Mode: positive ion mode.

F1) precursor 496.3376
strong (>30%): 184.072 [C5H15NO4P+]
medium (5-30%): 104.106 [C5H14NO+] 118.975 124.999 [C2H6O4P+] 199.018 248.894 282.857 283.978 302.968 303.122 309.152 347.680 355.023 362.713 366.756 370.679 379.162 380.910 391.743 394.782 411.758 417.047 426.752 431.086 454.021 478.317 496.339 [precursor]
weak (<5%): 252.908
Annotation: lysophosphatidylcholine; LPC 16:0; C24H50NO7P; [M+H]+. Branching and the place of the chain on the backbone are not determined. Retention 375 s.

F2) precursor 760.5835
strong (>30%): 184.073 [C5H15NO4P+]
medium (5-30%): 166.061 [C5H13NO3P+] 185.077 330.981 332.911 352.922 369.165 383.957 392.282 418.774 432.094 476.672 484.218 487.250 492.697 506.801 581.838 588.083 604.958 622.016 622.049 644.015 663.532 [C37H76O7P+ loss of C5H7NO] 677.978 695.961 720.930 738.988 752.858
Annotation: PC 34:1, C42H82NO8P, [M+H]+; phosphatidylcholine by its class-specific fragments. Retention 224 s.

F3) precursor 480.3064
strong (>30%): 339.288 [C21H39O3+] 340.295
medium (5-30%): 104.106 112.086 121.103 155.006 165.166 172.052 173.019 179.076 179.143 [C12H19O+] 188.990 198.054 265.259 269.865 285.803 304.907 308.288 308.342 308.967 335.152 338.414 339.350 341.305 [C21H41O3+] 361.733 377.117 433.745 475.276
Annotation: Lipid: LPE 18:1 (C23H46NO7P, [M+H]+). Retention 138 s.

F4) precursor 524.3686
strong (>30%): 184.073 [C5H15NO4P+] 341.305 [C21H41O3+]
medium (5-30%): 95.084 98.985 [H4O4P+] 104.106 [C5H14NO+] 106.049 [C3H8NO3+] 124.998 125.095 [C8H13O+] 155.009 [C3H8O5P+] 166.064 [C12H8N+] 168.006 173.017 185.077 196.034 219.982 235.885 239.280 241.903 244.051 258.115 282.108 [C10H21NO6P+] 293.819 342.305 342.989 354.300 [C21H40NO3+] 389.062 506.357 [C26H53NO6P+ loss of H2O] 524.366 [precursor]
Annotation: Lipid: LPC 18:0 (C26H54NO7P, [M+H]+). Retention 145 s.

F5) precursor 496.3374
strong (>30%): 184.073 [C5H15NO4P+]
medium (5-30%): 104.106 [C5H14NO+] 125.001 [C2H6O4P+] 185.077 313.275 478.329 [C24H49NO6P+ loss of H2O] 496.336 [precursor]
weak (<5%): 98.984 105.104 109.098 135.940 163.015 166.061 167.065 182.027 184.001 186.075 212.114 215.145 240.101 258.108 [C8H21NO6P+] 270.956 297.987 342.871 372.799 426.079 438.198 478.418
Annotation: lysophosphatidylcholine; LPC 16:0; C24H50NO7P; [M+H]+. Branching and the place of the chain on the backbone are not determined. Retention 135 s.

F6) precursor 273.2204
strong (>30%): 111.079 [C7H11O+] 133.100 [C10H13+] 137.097 201.163 [C15H21+ loss of C4H8O] 258.197 273.220 [precursor]
medium (5-30%): 97.065 [C6H9O+] 109.101 [C8H13+] 121.066 [C8H9O+] 123.078 124.084 135.076 135.116 [C10H15+] 145.100 [C11H13+] 157.099 159.115 161.096 [C11H13O+] 162.105 163.111 [C11H15O+] 171.116 [C13H15+] 175.111 [C12H15O+ loss of C7H14] 177.164 [C13H21+ loss of C6H8O] 188.121 197.126 205.158 [C14H21O+ loss of C5H8] 215.142 [C15H19O+ loss of C4H10] 259.195 271.277
Annotation: Ion formula C19H29O+; adduct and structure open. (p = 0.91). Retention 885 s.

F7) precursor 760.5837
strong (>30%): 184.074
medium (5-30%): 85.070 104.110 111.118 [C8H15+] 125.028 185.079 197.945 224.099 269.059 325.833 350.045 354.185 373.064 448.818 451.158 451.796 471.764 512.855 516.671 523.361 576.795 577.526 [C34H74O4P+] 578.577 602.067 615.041 626.432 644.032 663.491 [C36H72O8P+ loss of C6H11N]
Annotation: Lipid: PC 34:1 (C42H82NO8P, [M+H]+). Sum composition; the individual chains are not resolved. Retention 378 s.

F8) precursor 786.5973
strong (>30%): 184.072 [C5H15NO4P+]
medium (5-30%): 129.106 147.121 168.041 [C4H11NO4P+] 170.071 183.972 184.116 185.069 186.081 237.071 241.956 295.095 339.995 370.974 377.168 424.693 432.838 485.676 496.933 513.707 575.956 593.765 605.544 622.032 659.504 [C37H72O7P+] 714.261 727.979 786.597 [precursor]
Annotation: PC 36:2, C44H84NO8P, [M+H]+; phosphatidylcholine by its class-specific fragments. Only the total of carbons and double bonds is known. Retention 369 s.

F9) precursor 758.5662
strong (>30%): 184.072 [C5H15NO4P+]
medium (5-30%): 47.003 98.962 141.115 158.964 185.081 [C9H13O4+] 220.971 223.095 [C12H15O4+] 264.274 284.814 307.837 337.281 369.017 405.695 428.730 478.676 481.751 487.654 522.852 523.648 528.705 622.022 623.128 636.242 644.007 696.245 714.931 716.377
Annotation: phosphatidylcholine; PC 34:2; C42H80NO8P; [M+H]+. Retention 444 s.

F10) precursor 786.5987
strong (>30%): 184.073 [C5H15NO4P+]
medium (5-30%): 64.041 185.075 251.242 425.234 605.549 [C39H73O4+]
weak (<5%): 95.086 155.009 [C3H8O5P+] 157.028 172.963 183.175 [C12H23O+] 195.106 274.186 309.125 312.162 332.817 364.347 381.314 448.810 469.014 521.744 538.028 544.567 587.770 588.541 603.538 629.566 784.608
Annotation: Fragments are those of a phosphatidylcholine. Mass fits PC 36:2, C44H84NO8P, as [M+H]+. Sum composition; the individual chains are not resolved. Retention 436 s.

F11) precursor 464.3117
strong (>30%): 292.299 [C20H38N+] 293.299
medium (5-30%): 109.106 142.996 156.896 190.870 197.157 200.034 200.118 201.019 210.211 228.991 249.051 [C9H14O6P+] 266.992 285.766 303.700 310.308 [C20H40NO+] 324.783 327.281 341.125 370.810 390.270 391.291 398.825 445.146 446.294 449.833 464.315 [precursor]
Annotation: Ion formula C23H47NO6P+; adduct and structure open. (p = 0.96). Retention 141 s.

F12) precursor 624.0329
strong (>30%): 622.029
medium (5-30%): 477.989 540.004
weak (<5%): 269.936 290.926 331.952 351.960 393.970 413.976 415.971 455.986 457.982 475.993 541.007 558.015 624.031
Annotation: No annotation. Retention 386 s.

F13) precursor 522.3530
strong (>30%): 184.073 [C5H15NO4P+]
medium (5-30%): 104.105 121.099 124.999 [C2H6O4P+] 141.120 144.971 155.013 173.020 [C3H10O6P+] 178.083 185.075 195.028 199.054 213.077 228.970 233.155 [C15H21O2+] 237.203 242.807 258.111 266.275 302.984 327.867 339.289 [C21H39O3+] 340.017 340.296 371.039 385.045 436.257 511.780
Annotation: Ion formula C26H53NO7P+; adduct and structure open. (p = 0.99). Retention 140 s.

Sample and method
MS platform: maXis
Sample metadata: method: organic extract, maXis; run type: blank
Project: Human dataset
